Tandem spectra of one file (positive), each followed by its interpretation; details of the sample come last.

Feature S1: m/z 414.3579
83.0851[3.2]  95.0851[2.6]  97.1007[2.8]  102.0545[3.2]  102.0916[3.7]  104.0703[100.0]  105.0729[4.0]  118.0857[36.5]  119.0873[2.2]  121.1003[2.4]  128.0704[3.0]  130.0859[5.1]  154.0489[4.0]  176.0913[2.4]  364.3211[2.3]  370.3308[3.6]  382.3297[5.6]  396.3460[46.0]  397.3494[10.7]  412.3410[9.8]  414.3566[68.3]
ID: Composition C24H48NO4+; not identified further. Likely class: Carboxylic acids and derivatives. RT = 16.4 min.
Fragment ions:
  104.0703: C4H10NO2+
  118.0857: C5H12NO2+
  130.0859: C6H12NO2+
  382.3297: C23H44NO3+ (CH4O lost)
  396.3460: C24H46NO3+ (H2O lost)
  414.3566: precursor

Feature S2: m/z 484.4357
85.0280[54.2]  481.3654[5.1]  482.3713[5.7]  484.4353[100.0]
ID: Composition C29H58NO4+; not identified further. Likely class: Fatty Acyls. RT = 16.4 min.
Fragment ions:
  85.0280: C4H5O2+
  484.4353: precursor

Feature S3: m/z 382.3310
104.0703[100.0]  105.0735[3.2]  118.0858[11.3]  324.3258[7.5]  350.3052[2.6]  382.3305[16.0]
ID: Composition C23H44NO3+; not identified further. Likely class: Carboxylic acids and derivatives. RT = 16.4 min.
Fragment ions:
  104.0703: C4H10NO2+
  118.0858: C5H12NO2+
  324.3258: C21H42NO+ (C2H2O2 lost)
  382.3305: precursor

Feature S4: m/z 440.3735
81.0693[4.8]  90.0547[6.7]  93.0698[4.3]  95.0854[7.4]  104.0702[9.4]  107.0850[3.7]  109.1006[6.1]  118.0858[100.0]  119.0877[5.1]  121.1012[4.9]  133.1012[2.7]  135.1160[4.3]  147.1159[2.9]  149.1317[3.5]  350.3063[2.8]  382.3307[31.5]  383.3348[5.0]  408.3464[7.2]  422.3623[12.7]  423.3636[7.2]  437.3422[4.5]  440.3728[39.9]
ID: Ion formula probably C26H50NO4+. Likely class: Carboxylic acids and derivatives. RT = 16.4 min.
Fragment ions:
  81.0693: C6H9+
  90.0547: C3H8NO2+
  93.0698: C7H9+
  95.0854: C7H11+
  104.0702: C4H10NO2+
  109.1006: C8H13+
  118.0858: C5H12NO2+
  121.1012: C9H13+
  135.1160: C10H15+
  382.3307: C23H44NO3+ (C3H6O lost)
  408.3464: C25H46NO3+ (CH4O lost)
  422.3623: C26H48NO3+ (H2O lost)
  440.3728: precursor

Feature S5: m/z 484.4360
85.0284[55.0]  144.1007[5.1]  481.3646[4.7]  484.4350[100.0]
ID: Composition C29H58NO4+; not identified further. Likely class: Fatty Acyls. RT = 16.4 min.
Fragment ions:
  85.0284: C4H5O2+
  484.4350: precursor

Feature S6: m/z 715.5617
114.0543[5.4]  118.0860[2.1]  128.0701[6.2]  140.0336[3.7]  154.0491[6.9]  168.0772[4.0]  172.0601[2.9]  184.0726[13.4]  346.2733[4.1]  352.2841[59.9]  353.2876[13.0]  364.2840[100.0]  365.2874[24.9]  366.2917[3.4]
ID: Unassigned. RT = 16.4 min

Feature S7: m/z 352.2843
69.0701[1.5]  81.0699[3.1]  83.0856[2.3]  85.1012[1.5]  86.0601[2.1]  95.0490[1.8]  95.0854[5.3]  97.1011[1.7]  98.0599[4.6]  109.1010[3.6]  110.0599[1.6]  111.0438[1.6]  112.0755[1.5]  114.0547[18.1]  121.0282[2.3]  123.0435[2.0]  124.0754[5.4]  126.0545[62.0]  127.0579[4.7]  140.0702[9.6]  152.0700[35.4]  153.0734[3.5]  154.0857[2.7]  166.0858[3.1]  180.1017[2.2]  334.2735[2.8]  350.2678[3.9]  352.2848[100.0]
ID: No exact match. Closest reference: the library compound, CCCCCCCCCCCCCC(=O)c1c(O)c(C)n(C)c1O ([M+H]+ 338.2690), shifted by +14.0157 (+CH2). Ion C21H38NO3+, neutral C21H37NO3. Likely change: one more CH2 (methylated form or homolog). May be an in-source fragment of S6. RT = 16.4 min.
Fragment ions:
  69.0701: C5H9+
  81.0699: C6H9+
  83.0856: C6H11+
  85.1012: C6H13+
  86.0601: C4H8NO+
  95.0490: C6H7O+
  95.0854: C7H11+
  97.1011: C7H13+
  98.0599: C5H8NO+
  109.1010: C8H13+
  110.0599: C6H8NO+
  111.0438: C6H7O2+
  112.0755: C6H10NO+
  114.0547: C5H8NO2+
  121.0282: C7H5O2+
  123.0435: C7H7O2+
  124.0754: C7H10NO+
  126.0545: C6H8NO2+
  140.0702: C7H10NO2+
  152.0700: C8H10NO2+
  154.0857: C8H12NO2+ (C13H26O lost)
  166.0858: C9H12NO2+ (C12H26O lost)
  180.1017: C10H14NO2+ (C11H24O lost)
  334.2735: C21H36NO2+ (H2O lost)
  352.2848: precursor

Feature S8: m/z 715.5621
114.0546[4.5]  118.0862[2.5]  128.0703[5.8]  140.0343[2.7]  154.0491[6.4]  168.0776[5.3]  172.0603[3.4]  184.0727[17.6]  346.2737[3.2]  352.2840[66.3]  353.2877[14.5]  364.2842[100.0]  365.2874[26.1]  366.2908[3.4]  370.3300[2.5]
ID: No annotation. RT = 16.4 min

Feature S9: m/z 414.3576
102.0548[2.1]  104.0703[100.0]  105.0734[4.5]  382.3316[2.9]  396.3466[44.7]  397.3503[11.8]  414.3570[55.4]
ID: Composition C24H48NO4+; not identified further. Likely class: Carboxylic acids and derivatives. RT = 16.4 min.
Fragment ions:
  104.0703: C4H10NO2+
  396.3466: C24H46NO3+ (H2O lost)
  414.3570: precursor

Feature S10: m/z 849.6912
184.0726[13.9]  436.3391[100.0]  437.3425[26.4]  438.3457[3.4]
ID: Not annotated. RT = 16.4 min

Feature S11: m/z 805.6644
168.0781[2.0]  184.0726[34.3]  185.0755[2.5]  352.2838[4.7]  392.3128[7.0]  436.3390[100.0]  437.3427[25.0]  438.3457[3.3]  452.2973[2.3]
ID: No annotation. RT = 16.4 min

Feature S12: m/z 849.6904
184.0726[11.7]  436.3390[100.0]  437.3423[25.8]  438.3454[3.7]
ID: Not annotated. RT = 16.5 min

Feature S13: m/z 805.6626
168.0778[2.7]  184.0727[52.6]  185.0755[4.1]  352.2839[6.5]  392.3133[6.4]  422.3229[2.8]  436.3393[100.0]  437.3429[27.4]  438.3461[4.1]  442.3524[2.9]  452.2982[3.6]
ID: Not annotated. RT = 16.5 min

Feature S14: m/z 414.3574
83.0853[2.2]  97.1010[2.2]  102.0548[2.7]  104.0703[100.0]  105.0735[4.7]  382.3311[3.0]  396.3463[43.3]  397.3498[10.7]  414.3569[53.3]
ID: Composition C24H48NO4+; not identified further. Likely class: Carboxylic acids and derivatives. RT = 16.5 min.
Fragment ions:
  104.0703: C4H10NO2+
  396.3463: C24H46NO3+ (H2O lost)
  414.3569: precursor

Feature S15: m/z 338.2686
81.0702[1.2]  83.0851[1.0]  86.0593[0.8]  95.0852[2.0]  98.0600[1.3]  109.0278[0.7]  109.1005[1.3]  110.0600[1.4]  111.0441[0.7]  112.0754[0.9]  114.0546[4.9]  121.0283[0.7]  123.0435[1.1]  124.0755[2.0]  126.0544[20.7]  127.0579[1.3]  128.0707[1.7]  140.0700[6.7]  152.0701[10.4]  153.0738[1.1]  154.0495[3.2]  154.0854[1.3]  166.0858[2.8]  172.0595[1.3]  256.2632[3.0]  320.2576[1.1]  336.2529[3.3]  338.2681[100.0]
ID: C20H35NO3, [M+H]+, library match (level 2). SMILES CCCCCCCCCCCCCC(=O)c1c(O)c(C)n(C)c1O The spectrum does not place double bonds or branches. RT = 16.5 min.
Fragment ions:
  81.0702: C6H9+
  83.0851: C6H11+
  86.0593: C4H8NO+
  95.0852: C7H11+
  98.0600: C5H8NO+
  109.0278: C6H5O2+
  109.1005: C8H13+
  110.0600: C6H8NO+
  111.0441: C6H7O2+
  112.0754: C6H10NO+
  114.0546: C5H8NO2+
  121.0283: C7H5O2+
  123.0435: C7H7O2+
  124.0755: C7H10NO+
  126.0544: C6H8NO2+
  128.0707: C6H10NO2+
  140.0700: C7H10NO2+ (C13H26O lost)
  152.0701: C8H10NO2+ (C12H26O lost)
  154.0495: C7H8NO3+ (C13H28 lost)
  154.0854: C8H12NO2+ (C12H24O lost)
  166.0858: C9H12NO2+ (C11H24O lost)
  320.2576: C20H34NO2+ (H2O lost)
  338.2681: precursor

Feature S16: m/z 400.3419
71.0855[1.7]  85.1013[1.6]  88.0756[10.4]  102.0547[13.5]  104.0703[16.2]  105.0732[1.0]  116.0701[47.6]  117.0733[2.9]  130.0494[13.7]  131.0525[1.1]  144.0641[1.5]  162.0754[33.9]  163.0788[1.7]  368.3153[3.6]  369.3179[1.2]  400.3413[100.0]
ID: Composition C23H46NO4+; not identified further. Likely class: Carboxylic acids and derivatives. RT = 16.5 min.
Fragment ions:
  88.0756: C4H10NO+
  102.0547: C4H8NO2+
  104.0703: C4H10NO2+
  116.0701: C5H10NO2+
  130.0494: C5H8NO3+
  162.0754: C6H12NO4+
  368.3153: C22H42NO3+ (CH4O lost)
  400.3413: precursor

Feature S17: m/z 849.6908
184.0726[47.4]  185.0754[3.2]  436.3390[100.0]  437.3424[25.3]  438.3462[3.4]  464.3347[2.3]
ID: Unknown. RT = 16.5 min

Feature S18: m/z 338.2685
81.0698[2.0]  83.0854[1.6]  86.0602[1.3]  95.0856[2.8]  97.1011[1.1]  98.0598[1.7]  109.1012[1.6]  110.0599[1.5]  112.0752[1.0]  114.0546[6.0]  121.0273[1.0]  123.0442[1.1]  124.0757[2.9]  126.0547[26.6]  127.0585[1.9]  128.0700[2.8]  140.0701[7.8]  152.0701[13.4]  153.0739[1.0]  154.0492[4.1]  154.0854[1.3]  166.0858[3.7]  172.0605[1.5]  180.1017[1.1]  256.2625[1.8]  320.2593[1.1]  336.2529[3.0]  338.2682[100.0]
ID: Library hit: CCCCCCCCCCCCCC(=O)c1c(O)c(C)n(C)c1O; C20H35NO3; [M+H]+. Chain isomers are possible. RT = 16.5 min.
Fragment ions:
  81.0698: C6H9+
  83.0854: C6H11+
  86.0602: C4H8NO+
  95.0856: C7H11+
  97.1011: C7H13+
  98.0598: C5H8NO+
  109.1012: C8H13+
  110.0599: C6H8NO+
  112.0752: C6H10NO+
  114.0546: C5H8NO2+
  123.0442: C7H7O2+
  124.0757: C7H10NO+
  126.0547: C6H8NO2+
  128.0700: C6H10NO2+
  140.0701: C7H10NO2+ (C13H26O lost)
  152.0701: C8H10NO2+ (C12H26O lost)
  154.0492: C7H8NO3+ (C13H28 lost)
  154.0854: C8H12NO2+ (C12H24O lost)
  166.0858: C9H12NO2+ (C11H24O lost)
  180.1017: C10H14NO2+ (C10H22O lost)
  320.2593: C20H34NO2+ (H2O lost)
  338.2682: precursor

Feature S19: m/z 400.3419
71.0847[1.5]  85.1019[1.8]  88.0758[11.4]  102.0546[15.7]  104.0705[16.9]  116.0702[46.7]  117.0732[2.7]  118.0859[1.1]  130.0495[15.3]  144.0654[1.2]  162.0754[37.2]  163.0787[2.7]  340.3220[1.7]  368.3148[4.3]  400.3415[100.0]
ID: Composition C23H46NO4+; not identified further. Likely class: Carboxylic acids and derivatives. RT = 16.5 min.
Fragment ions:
  88.0758: C4H10NO+
  102.0546: C4H8NO2+
  104.0705: C4H10NO2+
  116.0702: C5H10NO2+
  130.0495: C5H8NO3+
  162.0754: C6H12NO4+
  368.3148: C22H42NO3+ (CH4O lost)
  400.3415: precursor

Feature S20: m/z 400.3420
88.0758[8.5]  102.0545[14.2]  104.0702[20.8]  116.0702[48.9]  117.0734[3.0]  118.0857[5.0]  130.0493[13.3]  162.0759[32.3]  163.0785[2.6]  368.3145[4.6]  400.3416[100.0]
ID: Composition C23H46NO4+; not identified further. Likely class: Carboxylic acids and derivatives. RT = 16.6 min.
Fragment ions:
  88.0758: C4H10NO+
  102.0545: C4H8NO2+
  104.0702: C4H10NO2+
  116.0702: C5H10NO2+
  118.0857: C5H12NO2+
  130.0493: C5H8NO3+
  162.0759: C6H12NO4+
  368.3145: C22H42NO3+ (CH4O lost)
  400.3416: precursor

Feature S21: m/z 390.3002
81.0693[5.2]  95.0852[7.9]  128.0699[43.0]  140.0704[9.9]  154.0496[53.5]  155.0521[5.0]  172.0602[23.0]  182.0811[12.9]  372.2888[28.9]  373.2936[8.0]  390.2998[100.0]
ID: Likely formula C24H39NO3 ([M+H]+, ion C24H40NO3+). RT = 16.6 min.
Fragment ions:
  81.0693: C6H9+
  95.0852: C7H11+
  128.0699: C6H10NO2+
  140.0704: C7H10NO2+
  154.0496: C7H8NO3+
  182.0811: C9H12NO3+
  372.2888: C24H38NO2+ (H2O lost)
  390.2998: precursor

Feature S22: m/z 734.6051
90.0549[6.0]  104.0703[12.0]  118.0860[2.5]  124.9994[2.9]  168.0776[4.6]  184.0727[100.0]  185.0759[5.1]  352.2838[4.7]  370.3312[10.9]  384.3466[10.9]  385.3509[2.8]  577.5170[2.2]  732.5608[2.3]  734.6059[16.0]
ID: Lipid: PC O-33:0 (C41H84NO7P, [M+H]+). RT = 16.6 min.
Fragment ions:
  90.0549: C3H8NO2+
  104.0703: C4H10NO2+
  168.0776: C5H15NO3P+
  184.0727: C5H15NO4P+
  352.2838: C21H38NO3+
  370.3312: C22H44NO3+
  384.3466: C23H46NO3+
  734.6059: precursor

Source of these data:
Species: Melophlus (sponge)
Run details: setting: Guam; extract: dichloromethane-methanol (1:1); material: frozen sponge tissue; method: C18 reversed phase, positive ESI, Bruker ImpactII Qq-TOF
Title: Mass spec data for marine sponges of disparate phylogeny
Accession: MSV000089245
